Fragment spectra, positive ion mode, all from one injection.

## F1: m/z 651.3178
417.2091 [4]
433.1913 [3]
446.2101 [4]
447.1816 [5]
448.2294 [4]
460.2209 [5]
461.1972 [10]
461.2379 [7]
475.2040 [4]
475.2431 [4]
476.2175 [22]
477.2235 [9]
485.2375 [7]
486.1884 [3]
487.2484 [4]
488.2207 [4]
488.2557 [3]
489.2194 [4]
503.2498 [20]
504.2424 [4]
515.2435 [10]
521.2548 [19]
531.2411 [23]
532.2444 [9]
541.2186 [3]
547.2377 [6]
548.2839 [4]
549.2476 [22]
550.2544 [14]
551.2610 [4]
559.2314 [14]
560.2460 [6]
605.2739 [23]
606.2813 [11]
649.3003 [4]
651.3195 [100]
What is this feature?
Likely formula C38H42N4O6 ([M+H]+, ion C38H43N4O6+). Class: Tetrapyrroles and derivatives. RT 629 s.

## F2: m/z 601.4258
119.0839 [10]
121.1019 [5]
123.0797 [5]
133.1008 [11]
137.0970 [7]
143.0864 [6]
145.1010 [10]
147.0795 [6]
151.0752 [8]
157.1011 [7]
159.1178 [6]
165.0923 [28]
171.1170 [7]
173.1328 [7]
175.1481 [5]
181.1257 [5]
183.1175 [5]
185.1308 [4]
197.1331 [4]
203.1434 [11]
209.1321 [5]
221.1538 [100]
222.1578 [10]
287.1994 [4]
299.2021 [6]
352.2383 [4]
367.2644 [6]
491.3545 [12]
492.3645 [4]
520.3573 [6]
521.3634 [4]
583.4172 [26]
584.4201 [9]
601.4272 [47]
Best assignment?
Ion formula C40H57O4+; adduct and structure open. Class: Prenol lipids. RT 633 s.

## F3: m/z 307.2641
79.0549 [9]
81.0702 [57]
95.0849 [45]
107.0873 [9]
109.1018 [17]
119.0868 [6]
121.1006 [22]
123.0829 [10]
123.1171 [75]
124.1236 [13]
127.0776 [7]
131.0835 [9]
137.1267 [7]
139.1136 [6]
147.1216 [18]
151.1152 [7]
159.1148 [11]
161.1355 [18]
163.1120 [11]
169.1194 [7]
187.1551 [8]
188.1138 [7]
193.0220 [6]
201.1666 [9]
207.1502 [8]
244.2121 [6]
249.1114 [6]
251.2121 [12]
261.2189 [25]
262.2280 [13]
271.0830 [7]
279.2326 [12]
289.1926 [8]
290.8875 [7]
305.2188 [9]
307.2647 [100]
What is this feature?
Ion formula C20H35O2+; adduct and structure open. RT 648 s.

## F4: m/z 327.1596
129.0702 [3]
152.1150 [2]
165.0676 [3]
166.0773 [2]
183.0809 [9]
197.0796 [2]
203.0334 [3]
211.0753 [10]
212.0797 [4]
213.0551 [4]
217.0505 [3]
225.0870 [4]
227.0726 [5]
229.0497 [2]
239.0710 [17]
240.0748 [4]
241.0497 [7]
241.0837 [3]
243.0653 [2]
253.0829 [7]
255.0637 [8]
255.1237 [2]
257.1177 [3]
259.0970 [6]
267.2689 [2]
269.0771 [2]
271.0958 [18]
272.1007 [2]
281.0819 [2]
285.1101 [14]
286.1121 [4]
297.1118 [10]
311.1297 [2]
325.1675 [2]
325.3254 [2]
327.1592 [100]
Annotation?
Likely formula C20H22O4 ([M+H]+, ion C20H23O4+). RT 650 s.
Chance of each structure for C20H22O4 [M+H]+: Dentatin, C=CC(C)(C)c1c2c(c(OC)c3ccc(=O)oc13)C=CC(C)(C)O2 0.29; C=CC(C)(C)c1c(OC)c2c(c3ccc(=O)oc13)OC(C)(C)C=C2 0.17; something else 0.54

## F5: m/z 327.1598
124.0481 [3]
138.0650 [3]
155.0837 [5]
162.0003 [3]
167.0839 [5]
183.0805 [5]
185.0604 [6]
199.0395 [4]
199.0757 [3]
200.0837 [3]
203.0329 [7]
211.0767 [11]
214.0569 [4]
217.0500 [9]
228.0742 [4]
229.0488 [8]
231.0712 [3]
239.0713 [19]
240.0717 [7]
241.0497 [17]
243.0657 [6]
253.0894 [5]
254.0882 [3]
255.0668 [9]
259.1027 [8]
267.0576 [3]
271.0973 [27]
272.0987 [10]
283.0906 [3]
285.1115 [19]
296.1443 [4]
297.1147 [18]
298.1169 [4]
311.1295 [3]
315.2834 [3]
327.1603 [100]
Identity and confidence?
Likely formula C20H22O4 ([M+H]+, ion C20H23O4+). RT 679 s.
Chance of each structure for C20H22O4 [M+H]+: Dentatin, C=CC(C)(C)c1c2c(c(OC)c3ccc(=O)oc13)C=CC(C)(C)O2 0.29; C=CC(C)(C)c1c(OC)c2c(c3ccc(=O)oc13)OC(C)(C)C=C2 0.17; something else 0.54

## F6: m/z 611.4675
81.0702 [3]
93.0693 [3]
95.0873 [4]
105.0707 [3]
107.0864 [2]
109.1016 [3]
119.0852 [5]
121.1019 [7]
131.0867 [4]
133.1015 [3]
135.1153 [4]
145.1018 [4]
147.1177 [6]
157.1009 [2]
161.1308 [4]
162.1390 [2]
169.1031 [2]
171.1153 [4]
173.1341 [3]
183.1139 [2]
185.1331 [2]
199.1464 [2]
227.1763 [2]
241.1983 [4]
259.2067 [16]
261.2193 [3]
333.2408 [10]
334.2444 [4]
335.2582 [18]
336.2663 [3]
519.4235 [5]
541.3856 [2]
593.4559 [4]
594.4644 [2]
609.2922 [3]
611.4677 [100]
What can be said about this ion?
Ion formula C39H63O5+; adduct and structure open. RT 697 s.

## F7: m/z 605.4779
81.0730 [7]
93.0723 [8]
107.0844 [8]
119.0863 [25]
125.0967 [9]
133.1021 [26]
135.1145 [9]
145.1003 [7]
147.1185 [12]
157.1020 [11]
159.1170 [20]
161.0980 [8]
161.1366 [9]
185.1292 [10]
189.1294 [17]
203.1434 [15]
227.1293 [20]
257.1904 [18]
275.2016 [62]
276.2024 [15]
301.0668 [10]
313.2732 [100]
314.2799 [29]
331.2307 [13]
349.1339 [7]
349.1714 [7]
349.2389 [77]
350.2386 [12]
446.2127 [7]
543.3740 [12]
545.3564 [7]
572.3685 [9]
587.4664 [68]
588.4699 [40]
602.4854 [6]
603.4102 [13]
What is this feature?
Ion formula C37H65O6+; adduct and structure open. RT 707 s.

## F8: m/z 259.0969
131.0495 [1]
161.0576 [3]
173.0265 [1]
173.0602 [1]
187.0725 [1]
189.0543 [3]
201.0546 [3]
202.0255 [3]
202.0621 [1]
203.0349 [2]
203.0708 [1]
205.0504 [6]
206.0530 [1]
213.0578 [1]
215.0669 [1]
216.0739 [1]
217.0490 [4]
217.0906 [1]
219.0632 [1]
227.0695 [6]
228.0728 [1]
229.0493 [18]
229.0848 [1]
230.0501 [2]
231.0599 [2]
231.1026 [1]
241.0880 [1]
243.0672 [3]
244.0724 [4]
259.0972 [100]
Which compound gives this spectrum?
Ion formula C15H15O4+; adduct and structure open. Class: Coumarins and derivatives. RT 710 s.

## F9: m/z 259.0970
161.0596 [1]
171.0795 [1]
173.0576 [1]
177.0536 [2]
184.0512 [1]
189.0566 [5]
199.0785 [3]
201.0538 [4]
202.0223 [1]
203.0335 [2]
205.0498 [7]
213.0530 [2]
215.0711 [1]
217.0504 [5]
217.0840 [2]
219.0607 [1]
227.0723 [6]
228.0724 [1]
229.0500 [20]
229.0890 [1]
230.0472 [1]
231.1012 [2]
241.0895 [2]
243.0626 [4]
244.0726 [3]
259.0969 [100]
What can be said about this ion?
Likely formula C15H14O4 ([M+H]+, ion C15H15O4+). Class: Coumarins and derivatives. RT 712 s.
Chance of each structure for C15H14O4 [M+H]+: Xanthoxyletin, COc1c2c(cc3oc(=O)ccc13)OC(C)(C)C=C2 0.24; 5-Methoxyseselin, COc1cc2c(c3oc(=O)ccc13)C=CC(C)(C)O2 0.07; something else 0.69

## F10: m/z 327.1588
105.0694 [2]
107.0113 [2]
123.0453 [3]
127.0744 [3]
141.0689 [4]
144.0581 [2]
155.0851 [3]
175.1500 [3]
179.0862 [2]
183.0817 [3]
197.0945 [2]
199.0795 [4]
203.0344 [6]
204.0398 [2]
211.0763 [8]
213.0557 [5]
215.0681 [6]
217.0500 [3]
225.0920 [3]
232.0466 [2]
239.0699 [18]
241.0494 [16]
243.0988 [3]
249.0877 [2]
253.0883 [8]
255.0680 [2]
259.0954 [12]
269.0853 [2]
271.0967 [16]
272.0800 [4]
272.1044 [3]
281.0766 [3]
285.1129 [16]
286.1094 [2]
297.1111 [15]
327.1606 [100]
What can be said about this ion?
Likely formula C20H22O4 ([M+H]+, ion C20H23O4+). RT 714 s.
Chance of each structure for C20H22O4 [M+H]+: Dentatin, C=CC(C)(C)c1c2c(c(OC)c3ccc(=O)oc13)C=CC(C)(C)O2 0.29; C=CC(C)(C)c1c(OC)c2c(c3ccc(=O)oc13)OC(C)(C)C=C2 0.17; something else 0.54

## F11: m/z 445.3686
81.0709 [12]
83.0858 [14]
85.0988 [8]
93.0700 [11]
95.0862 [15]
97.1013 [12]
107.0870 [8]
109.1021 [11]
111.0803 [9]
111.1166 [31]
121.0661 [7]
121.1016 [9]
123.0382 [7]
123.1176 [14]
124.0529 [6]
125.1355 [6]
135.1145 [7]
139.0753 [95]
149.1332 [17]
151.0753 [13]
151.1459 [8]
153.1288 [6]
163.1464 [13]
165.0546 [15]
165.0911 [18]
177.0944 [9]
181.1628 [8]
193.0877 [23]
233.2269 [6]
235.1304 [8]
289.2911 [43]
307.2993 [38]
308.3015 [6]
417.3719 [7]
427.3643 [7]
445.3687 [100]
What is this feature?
Ion formula C29H49O3+; adduct and structure open. RT 717 s.
Chance of each structure for C29H48O3 [M+H]+: CC(=CCC1=C(C)C(=O)C2(C)OC2(C)C1=O)CCCC(C)CCCC(C)CCCC(C)C 0.07; Cc1c(C)c2c(c(C=O)c1O)CCC(C)(CCCC(C)CCCC(C)CCCC(C)C)O2 0.04; something else 0.89

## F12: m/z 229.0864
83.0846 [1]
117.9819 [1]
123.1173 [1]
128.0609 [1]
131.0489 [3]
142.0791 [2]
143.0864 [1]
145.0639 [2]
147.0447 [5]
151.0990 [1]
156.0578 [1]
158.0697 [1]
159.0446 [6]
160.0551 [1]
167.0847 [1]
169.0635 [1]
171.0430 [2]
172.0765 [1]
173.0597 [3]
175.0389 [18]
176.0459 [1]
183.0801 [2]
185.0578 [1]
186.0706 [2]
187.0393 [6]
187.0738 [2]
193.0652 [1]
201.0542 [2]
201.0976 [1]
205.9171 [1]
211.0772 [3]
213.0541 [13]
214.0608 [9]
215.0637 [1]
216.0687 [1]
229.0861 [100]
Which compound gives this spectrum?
Likely formula C14H12O3 ([M+H]+, ion C14H13O3+). RT 720 s.
Chance of each structure for C14H12O3 [M+H]+: Seselin, CC1(C)C=Cc2c(ccc3ccc(=O)oc23)O1 0.19; Xanthyletin, CC1(C)C=Cc2cc3ccc(=O)oc3cc2O1 0.11; something else 0.70

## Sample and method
Organism or sample type: Citrus sinensis
Acquired on: maXis 4G
Preparation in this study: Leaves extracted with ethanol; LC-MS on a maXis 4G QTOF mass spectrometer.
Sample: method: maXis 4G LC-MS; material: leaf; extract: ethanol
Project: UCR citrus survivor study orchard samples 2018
